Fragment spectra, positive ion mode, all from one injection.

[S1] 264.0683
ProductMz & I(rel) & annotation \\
51.0019 & 1 &  \\
123.9980 & 1 &  \\
160.0390 & 74 & C9H6NO2+ (loss of C4H8OS) \\
174.0545 & 3 &  \\
174.1259 & 1 &  \\
177.0000 & 2 &  \\
190.0495 & 2 &  \\
204.0109 & 100 & C10H6NO2S+ (loss of C3H8O) \\
205.0184 & 5 &  \\
206.0271 & 2 &  \\
212.0701 & 2 &  \\
213.0779 & 3 &  \\
218.0266 & 16 & C11H8NO2S+ (loss of C2H6O) \\
227.9886 & 1 &  \\
229.0311 & 4 & C13H9O2S+ (loss of H2O + NH3) \\
231.0341 & 2 &  \\
246.0577 & 73 & C13H12NO2S+ (loss of H2O) \\
247.0414 & 3 &  \\
248.0307 & 1 &  \\
264.0682 & 67 & precursor \\
Annotation?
Ion C13H14NO3S+, likely [M+H]+ of C13H13NO3S; structure open. Class: Naphthalenes. Estimated probability 0.99. RT = 9.2 min.
Ranked candidates for C13H13NO3S [M+H]+: 17% NC1=C(SCCCO)C(=O)c2ccccc2C1=O (in silico) | 83% none of these

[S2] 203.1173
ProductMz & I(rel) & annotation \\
79.0550 & 2 &  \\
84.0809 & 34 & C5H10N+ (loss of C7H5NO) \\
120.0441 & 86 & C7H6NO+ (loss of C5H9N) \\
124.0593 & 1 &  \\
124.0644 & 1 &  \\
135.1001 & 2 &  \\
166.7938 & 1 &  \\
169.1858 & 2 &  \\
179.0787 & 2 &  \\
186.0908 & 2 &  \\
203.1174 & 100 & precursor \\
Annotation?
Ion formula C12H15N2O+; adduct and structure open. Estimated probability 0.99. RT = 9.2 min

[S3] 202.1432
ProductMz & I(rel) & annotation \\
56.0500 & 10 & C3H6N+ (loss of C7H14O3) \\
60.9305 & 2 &  \\
71.0495 & 13 & C4H7O+ (loss of C6H13NO2) \\
71.0808 & 2 &  \\
73.0525 & 5 &  \\
84.0446 & 12 & C4H6NO+ (loss of C6H14O2) \\
85.8685 & 2 &  \\
85.8719 & 2 &  \\
86.0965 & 100 & C5H12N+ (loss of C5H8O3) \\
88.0757 & 17 & C4H10NO+ (loss of C6H10O2) \\
113.0622 & 2 &  \\
116.0703 & 35 & C5H10NO2+ (loss of C5H10O) \\
124.0104 & 2 &  \\
132.1016 & 39 & C6H14NO2+ (loss of C4H6O) \\
169.1956 & 2 &  \\
179.0978 & 3 &  \\
179.1076 & 3 &  \\
202.1430 & 2 & precursor \\
Identity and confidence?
Ion C10H20NO3+, likely [M+H]+ of C10H19NO3; structure open. Class: Carboxylic acids and derivatives. Estimated probability 0.94. RT = 9.2 min

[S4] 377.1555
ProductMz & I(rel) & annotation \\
53.0647 & 5 &  \\
56.0634 & 5 &  \\
84.0809 & 60 & C5H10N+ \\
85.8800 & 6 &  \\
85.8830 & 8 &  \\
101.0418 & 13 & C5H9S+ \\
129.1018 & 15 & C6H13N2O+ \\
135.0897 & 7 &  \\
155.9873 & 6 &  \\
161.0450 & 26 & C7H13S2+ \\
179.0829 & 6 &  \\
189.0397 & 100 & C8H13OS2+ (loss of C8H16N2O3) \\
189.1225 & 12 & C8H17N2O3+ (loss of C8H12OS2) \\
224.8251 & 7 &  \\
224.8370 & 11 &  \\
265.9424 & 6 &  \\
272.1128 & 57 & C13H22NOS2+ (loss of C3H7NO3) \\
304.0483 & 12 &  \\
335.1448 & 8 & C14H27N2O3S2+ (loss of C2H2O) \\
359.1447 & 25 & C16H27N2O3S2+ (loss of H2O) \\
377.1551 & 68 & precursor \\
What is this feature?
Ion C16H29N2O4S2+, likely [M+H]+ of C16H28N2O4S2; structure open. Estimated probability 0.95. RT = 9.7 min.
Ranked candidates for C16H28N2O4S2 [M+H]+: 22% CC(=O)NC(CCCCNC(=O)CCCCC1CCSS1)C(=O)O (in silico) | 78% none of these

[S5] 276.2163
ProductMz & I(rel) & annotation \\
60.0446 & 4 &  \\
62.0604 & 100 & C2H8NO+ \\
68.9283 & 4 &  \\
69.0702 & 3 &  \\
81.0700 & 15 & C6H9+ (loss of C8H21NO4) \\
85.8769 & 4 &  \\
86.0602 & 7 & C4H8NO+ (loss of C10H22O3) \\
88.0393 & 9 & C3H6NO2+ (loss of C11H24O2) \\
95.0855 & 9 & C7H11+ (loss of C7H19NO4) \\
97.1010 & 5 & C7H13+ (loss of C7H17NO4) \\
118.1088 & 4 &  \\
124.1215 & 4 &  \\
132.0191 & 4 &  \\
137.1318 & 5 & C10H17+ (loss of C4H13NO4) \\
161.1321 & 5 & C12H17+ (loss of C2H13NO4) \\
169.1743 & 5 &  \\
178.0519 & 4 &  \\
179.0899 & 6 &  \\
179.0986 & 4 &  \\
226.0078 & 10 &  \\
240.1950 & 55 & C14H26NO2+ (loss of 2 H2O) \\
252.8253 & 4 &  \\
258.2058 & 48 & C14H28NO3+ (loss of H2O) \\
Best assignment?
Ion C14H30NO4+, likely [M+H]+ of C14H29NO4; structure open. Estimated probability 0.95. RT = 9.7 min

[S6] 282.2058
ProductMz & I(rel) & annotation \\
62.0605 & 100 & C2H8NO+ \\
67.0546 & 11 & C5H7+ \\
69.0703 & 9 & C5H9+ \\
81.0701 & 12 & C6H9+ \\
85.8708 & 8 &  \\
85.8736 & 8 &  \\
86.0602 & 9 & C4H8NO+ (loss of C12H20O2) \\
88.0395 & 8 & C3H6NO2+ (loss of C13H22O) \\
91.0543 & 10 & C7H7+ (loss of C9H21NO3) \\
93.0700 & 17 & C7H9+ (loss of C9H19NO3) \\
95.0855 & 19 & C7H11+ (loss of C9H17NO3) \\
105.0698 & 11 & C8H9+ (loss of C8H19NO3) \\
107.0855 & 9 & C8H11+ (loss of C8H17NO3) \\
119.0854 & 24 & C9H11+ (loss of C7H17NO3) \\
121.1008 & 8 & C9H13+ (loss of C7H15NO3) \\
124.8999 & 8 &  \\
133.1010 & 10 & C10H13+ (loss of C6H15NO3) \\
135.1168 & 11 & C10H15+ (loss of C6H13NO3) \\
158.0807 & 9 & C7H12NO3+ (loss of C9H16) \\
161.1320 & 66 & C12H17+ (loss of C4H11NO3) \\
172.0966 & 12 & C8H14NO3+ (loss of C8H14) \\
175.1478 & 8 & C13H19+ (loss of C3H9NO3) \\
177.1636 & 11 & C13H21+ (loss of C3H7NO3) \\
179.0915 & 9 &  \\
179.1005 & 11 &  \\
203.1427 & 13 & C14H19O+ (loss of C2H9NO2) \\
264.1955 & 27 & C16H26NO2+ (loss of H2O) \\
282.2050 & 9 & precursor \\
Best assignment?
Ion formula C16H28NO3+; adduct and structure open. Estimated probability 1.00. RT = 9.4 min

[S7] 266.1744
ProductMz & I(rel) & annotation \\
62.0414 & 1 &  \\
67.9171 & 1 &  \\
71.0859 & 2 &  \\
81.0700 & 1 &  \\
84.0809 & 5 & C5H10N+ (loss of C10H14O3) \\
96.0806 & 3 & C6H10N+ (loss of C9H14O3) \\
99.0804 & 2 &  \\
109.0645 & 10 & C7H9O+ (loss of C8H15NO2) \\
125.0959 & 2 &  \\
126.0911 & 7 & C7H12NO+ (loss of C8H12O2) \\
141.0907 & 4 & C8H13O2+ (loss of C7H11NO) \\
150.0910 & 1 &  \\
152.0703 & 28 & C8H10NO2+ (loss of C7H14O) \\
168.1015 & 16 & C9H14NO2+ (loss of C6H10O) \\
170.0808 & 1 &  \\
183.1008 & 1 &  \\
195.1012 & 3 & C11H15O3+ (loss of C4H9N) \\
204.1738 & 1 &  \\
219.1374 & 7 & C14H19O2+ (loss of CH5NO) \\
220.1689 & 1 &  \\
221.1531 & 3 & C14H21O2+ (loss of CH3NO) \\
223.1324 & 1 &  \\
223.1686 & 6 & C14H23O2+ (loss of HNCO) \\
248.1638 & 51 & C15H22NO2+ (loss of H2O) \\
249.1478 & 3 & C15H21O3+ (loss of NH3) \\
266.1743 & 100 & precursor \\
Best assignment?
Ion formula C15H24NO3+; adduct and structure open. Estimated probability 1.00. RT = 9.4 min

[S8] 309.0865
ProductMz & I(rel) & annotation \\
68.0836 & 4 &  \\
86.1164 & 4 &  \\
124.1325 & 5 &  \\
142.1200 & 4 &  \\
150.9933 & 5 &  \\
179.0401 & 6 &  \\
179.0779 & 5 &  \\
259.7118 & 5 &  \\
263.0811 & 44 & C16H11N2O2+ (loss of CH2O2) \\
281.0917 & 35 & C16H13N2O3+ (loss of CO) \\
281.7537 & 5 &  \\
304.0524 & 5 &  \\
309.0862 & 100 & precursor \\
What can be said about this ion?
Ion C17H13N2O4+, likely [M+H]+ of C17H12N2O4; structure open. Estimated probability 0.92. RT = 9.6 min.
Ranked candidates for C17H12N2O4 [M+H]+: 36% Flazin, O=C(O)c1cc2c([nH]c3ccccc32)c(-c2ccc(CO)o2)n1 | 64% none of these

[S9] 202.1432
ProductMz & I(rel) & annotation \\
72.0447 & 3 &  \\
85.8843 & 3 &  \\
85.8873 & 3 &  \\
85.8963 & 2 &  \\
86.0965 & 100 & C5H12N+ (loss of C5H8O3) \\
114.9965 & 3 &  \\
128.1067 & 88 & C7H14NO+ (loss of C3H6O2) \\
131.8948 & 3 &  \\
136.1517 & 3 &  \\
156.0805 & 19 &  \\
156.1017 & 4 &  \\
160.1327 & 8 & C8H18NO2+ (loss of C2H2O) \\
179.0487 & 4 &  \\
179.0634 & 3 &  \\
179.0728 & 4 &  \\
184.0752 & 14 &  \\
Which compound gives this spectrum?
Ion C10H20NO3+, likely [M+H]+ of C10H19NO3; structure open. Class: Carboxylic acids and derivatives. Estimated probability 0.96. RT = 9.7 min.
Ranked candidates for C10H19NO3 [M+H]+: 25% ethyl (2S)-2-acetamido-4-methylpentanoate, CCOC(=O)C(CC(C)C)NC(C)=O | 3% ethyl (2S,3S)-2-acetamido-3-methylpentanoate, CCOC(=O)C(NC(C)=O)C(C)CC | 72% none of these

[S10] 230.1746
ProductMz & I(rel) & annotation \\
62.0605 & 25 & C2H8NO+ (loss of C10H16O2) \\
71.0496 & 4 &  \\
85.8706 & 4 &  \\
85.8739 & 4 &  \\
95.8632 & 3 &  \\
98.9379 & 4 &  \\
100.0755 & 39 & C5H10NO+ (loss of C7H14O2) \\
124.1169 & 5 &  \\
141.1270 & 100 & C9H17O+ (loss of C3H7NO2) \\
155.0857 & 4 &  \\
169.1219 & 80 & C10H17O2+ (loss of C2H7NO) \\
169.1816 & 4 &  \\
179.0583 & 4 &  \\
212.1641 & 6 & C12H22NO2+ (loss of H2O) \\
230.1735 & 13 & precursor \\
Which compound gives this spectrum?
Ion C12H24NO3+, likely [M+H]+ of C12H23NO3; structure open. Estimated probability 0.95. RT = 9.4 min

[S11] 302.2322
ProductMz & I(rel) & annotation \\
62.0605 & 100 & C2H8NO+ \\
67.0546 & 4 &  \\
81.0700 & 5 & C6H9+ \\
85.8806 & 3 &  \\
85.8835 & 4 &  \\
86.0602 & 4 &  \\
88.0395 & 8 & C3H6NO2+ \\
93.0325 & 3 &  \\
95.0854 & 5 & C7H11+ \\
98.0019 & 4 &  \\
121.1010 & 5 & C9H13+ (loss of C7H19NO4) \\
124.1475 & 4 &  \\
135.0957 & 5 &  \\
155.0650 & 4 &  \\
179.0542 & 6 &  \\
187.1482 & 7 & C14H19+ (loss of C2H13NO4) \\
191.8789 & 4 &  \\
205.1583 & 6 & C14H21O+ (loss of C2H11NO3) \\
218.1494 & 4 &  \\
266.2108 & 12 & C16H28NO2+ (loss of 2 H2O) \\
284.2214 & 27 & C16H30NO3+ (loss of H2O) \\
302.2317 & 14 & precursor \\
What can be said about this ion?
Ion C16H32NO4+, likely [M+H]+ of C16H31NO4; structure open. Estimated probability 0.94. RT = 9.7 min

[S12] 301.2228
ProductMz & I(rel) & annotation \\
56.9257 & 4 &  \\
60.0269 & 4 &  \\
70.0654 & 19 & C4H8N+ \\
75.9993 & 4 &  \\
79.8899 & 4 &  \\
84.0811 & 9 & C5H10N+ \\
85.8710 & 4 &  \\
85.8743 & 6 &  \\
112.0864 & 8 & C5H10N3+ (loss of C9H19NO3) \\
115.0861 & 5 & C5H11N2O+ (loss of C9H18N2O2) \\
116.0702 & 5 & C5H10NO2+ (loss of C9H19N3O) \\
158.0921 & 27 & C6H12N3O2+ (loss of C8H17NO) \\
175.1183 & 10 & C6H15N4O2+ (loss of C8H14O) \\
179.0467 & 5 &  \\
179.0856 & 6 &  \\
202.1535 & 5 &  \\
218.8058 & 4 &  \\
224.0222 & 5 &  \\
229.2309 & 6 &  \\
242.1738 & 12 & C13H24NO3+ (loss of CH5N3) \\
258.2886 & 4 &  \\
284.1958 & 10 & C14H26N3O3+ (loss of NH3) \\
301.2223 & 100 & precursor \\
Annotation?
Ion C14H29N4O3+, likely [M+H]+ of C14H28N4O3; structure open. Class: Carboxylic acids and derivatives. Estimated probability 0.90. RT = 9.2 min

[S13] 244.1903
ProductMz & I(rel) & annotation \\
62.0605 & 100 & C2H8NO+ (loss of C11H18O2) \\
67.9752 & 3 &  \\
68.0730 & 3 &  \\
75.9877 & 4 &  \\
81.0699 & 4 &  \\
85.8708 & 6 &  \\
85.8738 & 3 &  \\
95.0855 & 5 & C7H11+ (loss of C6H15NO3) \\
132.0910 & 3 &  \\
137.1322 & 9 & C10H17+ (loss of C3H9NO3) \\
147.1165 & 5 & C11H15+ (loss of C2H11NO3) \\
155.0797 & 4 &  \\
169.1934 & 4 &  \\
179.0690 & 3 &  \\
179.0932 & 5 &  \\
182.2080 & 3 &  \\
183.9095 & 4 &  \\
199.7660 & 3 &  \\
226.1794 & 30 & C13H24NO2+ (loss of H2O) \\
227.1636 & 10 & C13H23O3+ (loss of NH3) \\
244.1920 & 4 & precursor \\
Annotation?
Ion C13H26NO3+, likely [M+H]+ of C13H25NO3; structure open. Class: Organonitrogen compounds. Estimated probability 0.94. RT = 9.1 min.
Ranked candidates for C13H25NO3 [M+H]+: 13% CC(=O)CCCCCCCCC(=O)NCCO (in silico) | 87% none of these

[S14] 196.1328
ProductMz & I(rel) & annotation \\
53.9156 & 4 &  \\
75.9901 & 6 &  \\
84.0809 & 86 & C5H10N+ (loss of C6H8O2) \\
85.8797 & 6 &  \\
86.0162 & 5 &  \\
94.1029 & 6 &  \\
114.0927 & 5 &  \\
124.0583 & 6 &  \\
135.0932 & 6 &  \\
136.0755 & 16 & C8H10NO+ (loss of C3H8O) \\
154.0858 & 20 & C8H12NO2+ (loss of C3H6) \\
168.1377 & 7 & C10H18NO+ (loss of CO) \\
179.0518 & 5 &  \\
179.0799 & 8 &  \\
179.0886 & 7 &  \\
179.1216 & 5 &  \\
196.1327 & 100 & precursor \\
What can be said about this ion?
Ion formula C11H18NO2+; adduct and structure open. Estimated probability 0.98. RT = 9.6 min

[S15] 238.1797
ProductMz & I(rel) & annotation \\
57.0703 & 5 & C4H9+ (loss of C10H15NO2) \\
62.0605 & 100 & C2H8NO+ (loss of C12H16O) \\
67.0546 & 5 & C5H7+ (loss of C9H17NO2) \\
75.9949 & 6 &  \\
79.0544 & 10 & C6H7+ (loss of C8H17NO2) \\
81.0700 & 6 & C6H9+ (loss of C8H15NO2) \\
85.8683 & 6 &  \\
85.8711 & 7 &  \\
85.8782 & 6 &  \\
85.8824 & 6 &  \\
93.0698 & 27 & C7H9+ (loss of C7H15NO2) \\
95.0856 & 6 & C7H11+ (loss of C7H13NO2) \\
107.0853 & 6 & C8H11+ (loss of C6H13NO2) \\
128.0703 & 5 & C6H10NO2+ (loss of C8H14) \\
132.9845 & 5 &  \\
133.1008 & 8 & C10H13+ (loss of C4H11NO2) \\
135.0803 & 7 & C9H11O+ (loss of C5H13NO) \\
135.1166 & 38 & C10H15+ (loss of C4H9NO2) \\
149.1323 & 10 & C11H17+ (loss of C3H7NO2) \\
151.8611 & 5 &  \\
159.1165 & 16 & C12H15+ (loss of C2H9NO2) \\
177.1270 & 57 & C12H17O+ (loss of C2H7NO) \\
179.0777 & 6 &  \\
179.0983 & 5 &  \\
179.8701 & 7 &  \\
218.9600 & 5 &  \\
226.8217 & 9 &  \\
238.1795 & 26 & precursor \\
What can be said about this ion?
Level 3: NAE 12:3 | C14H23NO2 | [M+H]+. RT = 9.3 min

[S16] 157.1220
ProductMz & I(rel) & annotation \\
55.0548 & 40 & C4H7+ (loss of C5H10O2) \\
57.0341 & 7 & C3H5O+ (loss of C6H12O) \\
57.0704 & 44 & C4H9+ (loss of C5H8O2) \\
67.0547 & 8 & C5H7+ (loss of C4H10O2) \\
68.9360 & 6 &  \\
69.0702 & 100 & C5H9+ (loss of C4H8O2) \\
79.0545 & 13 & C6H7+ (loss of C3H10O2) \\
81.0701 & 34 & C6H9+ (loss of C3H8O2) \\
83.0494 & 19 & C5H7O+ (loss of C4H10O) \\
83.0859 & 17 & C6H11+ (loss of C3H6O2) \\
85.8683 & 8 &  \\
85.8711 & 6 &  \\
85.8870 & 9 &  \\
93.0699 & 27 & C7H9+ (loss of C2H8O2) \\
95.0856 & 23 & C7H11+ (loss of C2H6O2) \\
97.0648 & 18 & C6H9O+ (loss of C3H8O) \\
97.1012 & 36 & C7H13+ (loss of C2H4O2) \\
101.0961 & 24 & C6H13O+ (loss of C3H4O) \\
111.1167 & 13 & C8H15+ (loss of CH2O2) \\
121.1009 & 32 & C9H13+ (loss of 2 H2O) \\
130.1410 & 6 &  \\
135.0548 & 7 &  \\
138.0495 & 6 &  \\
139.1116 & 27 & C9H15O+ (loss of H2O) \\
144.9478 & 6 &  \\
Identity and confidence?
Ion C9H17O2+, likely [M+H]+ of C9H16O2; structure open. Class: Lactones. Estimated probability 0.95. RT = 9.2 min.
Ranked candidates for C9H16O2 [M+H]+: 5% Delta-nonalactone, CCCCC1CCCC(=O)O1 | 4% 5-butan-2-yl-3-methyloxolan-2-one, CCC(C)C1CC(C)C(=O)O1 | 4% 3-methyl-6-propyloxan-2-one, CCCC1CCC(C)C(=O)O1 | 4% 7-ethyl-3-methyloxepan-2-one, CCC1CCCC(C)C(=O)O1 | 83% none of these

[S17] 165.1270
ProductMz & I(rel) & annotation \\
57.0340 & 7 & C3H5O+ (loss of C8H12) \\
67.0546 & 24 & C5H7+ (loss of C6H10O) \\
69.0338 & 6 & C4H5O+ (loss of C7H12) \\
69.0703 & 6 & C5H9+ (loss of C6H8O) \\
75.9941 & 4 &  \\
79.0544 & 12 & C6H7+ (loss of C5H10O) \\
81.0701 & 51 & C6H9+ (loss of C5H8O) \\
83.0493 & 8 & C5H7O+ (loss of C6H10) \\
85.8786 & 7 &  \\
85.8815 & 6 &  \\
91.0542 & 16 & C7H7+ (loss of C4H10O) \\
93.0699 & 21 & C7H9+ (loss of C4H8O) \\
95.0854 & 20 & C7H11+ (loss of C4H6O) \\
97.0649 & 6 & C6H9O+ (loss of C5H8) \\
105.0697 & 47 & C8H9+ (loss of C3H8O) \\
107.0853 & 29 & C8H11+ (loss of C3H6O) \\
109.0646 & 9 & C7H9O+ (loss of C4H8) \\
119.0853 & 34 & C9H11+ (loss of C2H6O) \\
121.1008 & 55 & C9H13+ (loss of C2H4O) \\
123.1166 & 13 & C9H15+ (loss of C2H2O) \\
147.1165 & 100 & C11H15+ (loss of H2O) \\
155.0876 & 5 &  \\
165.1270 & 96 & precursor \\
Which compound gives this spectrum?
Ion formula C11H17O+; adduct and structure open. Class: Organooxygen compounds. Estimated probability 1.00. RT = 9.8 min

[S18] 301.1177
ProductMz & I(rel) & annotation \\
62.9660 & 6 &  \\
72.8830 & 5 &  \\
75.9862 & 5 &  \\
85.8684 & 8 &  \\
85.8713 & 9 &  \\
85.8875 & 5 &  \\
94.0666 & 6 &  \\
117.0666 & 5 &  \\
123.0914 & 6 & C7H11N2+ (loss of C9H6O4) \\
124.0119 & 8 &  \\
124.0184 & 6 &  \\
148.8323 & 6 &  \\
179.0930 & 6 &  \\
179.1013 & 8 &  \\
222.8949 & 19 &  \\
227.1177 & 8 & C14H15N2O+ (loss of C2H2O3) \\
241.0965 & 10 & C14H13N2O2+ (loss of C2H4O2) \\
255.1120 & 100 & C15H15N2O2+ (loss of CH2O2) \\
283.1079 & 10 & C16H15N2O3+ (loss of H2O) \\
301.1170 & 23 & precursor \\
What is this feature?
Ion formula C16H17N2O4+; adduct and structure open. Estimated probability 0.98. RT = 9.1 min

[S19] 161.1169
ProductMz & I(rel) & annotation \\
55.0184 & 4 &  \\
55.0548 & 36 & C4H7+ (loss of C4H10O3) \\
59.0480 & 1 &  \\
69.0702 & 30 & C5H9+ (loss of C3H8O3) \\
83.0857 & 100 & C6H11+ (loss of C2H6O3) \\
85.8720 & 1 &  \\
85.8750 & 1 &  \\
88.0071 & 1 &  \\
111.0802 & 24 & C7H11O+ (loss of CH6O2) \\
116.1143 & 1 &  \\
124.0677 & 2 &  \\
124.0726 & 2 &  \\
135.0904 & 1 &  \\
143.1061 & 6 & C8H15O2+ (loss of H2O) \\
Annotation?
Ion C8H17O3+, likely [M+H]+ of C8H16O3; structure open. Estimated probability 0.96. RT = 9.1 min

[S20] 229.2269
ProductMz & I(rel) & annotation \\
57.0704 & 9 & C4H9+ (*CCCC) \\
75.9890 & 7 &  \\
86.0965 & 100 & C5H12N+ (*CCCCCN) \\
103.1229 & 10 & C5H15N2+ (*NCCCCCN) \\
111.8714 & 4 &  \\
118.9199 & 4 &  \\
122.0162 & 5 &  \\
126.0641 & 4 &  \\
127.1112 & 11 & C8H15O+ (*C(=O)CCCCCCC) \\
130.8642 & 5 &  \\
151.1403 & 5 &  \\
212.1434 & 5 &  \\
212.2003 & 29 & C13H26NO+ (loss of NH3) \\
229.2268 & 54 & precursor \\
Annotation?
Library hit: CCCCCCCC(=O)NCCCCCN; C13H28N2O; [M+H]+. Regioisomers cannot be ruled out by MS2. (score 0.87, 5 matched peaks). RT = 9.6 min

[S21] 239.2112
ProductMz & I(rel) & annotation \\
84.0809 & 100 & C5H10N+ (loss of C9H17NO) \\
86.0965 & 13 & C5H12N+ (loss of C9H15NO) \\
107.1125 & 5 &  \\
124.0540 & 5 &  \\
124.0598 & 7 &  \\
134.1080 & 6 &  \\
138.1272 & 11 & C9H16N+ (loss of C5H11NO) \\
155.1543 & 5 & C9H19N2+ (loss of C5H8O) \\
156.1376 & 8 & C9H18NO+ (loss of C5H9N) \\
166.1221 & 23 & C10H16NO+ (loss of C4H11N) \\
206.7585 & 5 &  \\
211.0807 & 6 &  \\
222.1844 & 32 & C14H24NO+ (loss of NH3) \\
239.2113 & 84 & precursor \\
Annotation?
Ion formula C14H27N2O+; adduct and structure open. Estimated probability 0.95. RT = 9.5 min

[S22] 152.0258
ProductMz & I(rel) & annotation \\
71.9671 & 3 &  \\
75.9888 & 3 &  \\
85.8719 & 4 &  \\
94.0958 & 5 &  \\
117.0570 & 65 & C8H7N+• \\
124.0751 & 4 &  \\
125.0148 & 15 & C7H6Cl+ (loss of HCN) \\
152.0258 & 100 & precursor \\
What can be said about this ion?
Ion C8H7ClN+, likely [M+H]+ of C8H6ClN; structure open. Estimated probability 0.99. RT = 9.1 min.
Ranked candidates for C8H6ClN [M+H]+: 35% 6-chloro-1H-indole, Clc1ccc2cc[nH]c2c1 | 4% 4-chloro-1H-cyclopenta[b]pyridine, Clc1cc[nH]c2cccc1-2 | 61% none of these

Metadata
Sample: run type: pooled QC; method: positive ionization, MS/MS, C18 HPLC-HRMS
Study: Comparative metabolomics with Metaboseek reveals functions of peroxisomal alpha-oxidation in C. elegans
